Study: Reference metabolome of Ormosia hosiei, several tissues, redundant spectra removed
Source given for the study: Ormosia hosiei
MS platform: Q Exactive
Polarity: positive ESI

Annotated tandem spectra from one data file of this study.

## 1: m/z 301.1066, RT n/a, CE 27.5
68.9978 = 8 C3HO2+
81.0341 = 4 C5H5O+
91.0547 = 8 C7H7+
95.0495 = 4 C6H7O+
97.0652 = 3
105.0338 = 2
109.0649 = 3
111.0442 = 3
123.0441 = 33 C7H7O2+
137.0232 = 73 C7H5O3+
137.0592 = 5 C8H9O2+
149.0595 = 4 C9H9O2+
163.0753 = 6 C10H11O2+
165.0545 = 100 C9H9O3+
179.0701 = 15 C10H11O3+
301.1061 = 52 C17H17O5+ (precursor)
Assignment: C17H17O5+; most likely C17H16O5 as [M+H]+. No structure assigned. (p = 0.80)

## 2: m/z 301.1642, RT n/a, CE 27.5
57.0344 = 24 C3H5O+
67.0550 = 50 C5H7+
79.0549 = 43 C6H7+
81.0704 = 37 C6H9+
91.0548 = 21 C7H7+
93.0703 = 45 C7H9+
107.0494 = 31 C7H7O+
107.0858 = 22 C8H11+
111.0442 = 22 C6H7O2+
121.1013 = 34 C9H13+
135.1167 = 32 C10H15+
145.1010 = 38 C11H13+
163.1116 = 45 C11H15O+
173.0961 = 25 C12H13O+
181.1223 = 26 C11H17O2+
191.1065 = 28 C12H15O2+
227.1280 = 21 C12H19O4+ (loss of C3H6O2)
301.1639 = 100 C15H25O6+ (precursor)
Assignment: The ion is C15H25O6+. (p = 0.96)

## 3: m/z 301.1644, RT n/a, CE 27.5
57.0344 = 29 C3H5O+
67.0550 = 57 C5H7+
79.0549 = 51 C6H7+
81.0706 = 41 C6H9+
83.0498 = 24 C5H7O+
91.0549 = 27 C7H7+
93.0704 = 59 C7H9+
107.0495 = 50 C7H7O+
107.0859 = 30 C8H11+
111.0444 = 36 C6H7O2+
121.1013 = 41 C9H13+
135.1169 = 39 C10H15+
145.1011 = 44 C11H13+
163.1116 = 55 C11H15O+
173.0960 = 32 C12H13O+
181.1224 = 27 C11H17O2+
191.1064 = 37 C12H15O2+
301.1647 = 100 C15H25O6+ (precursor)
Assignment: The ion is C15H25O6+. (p = 0.96)
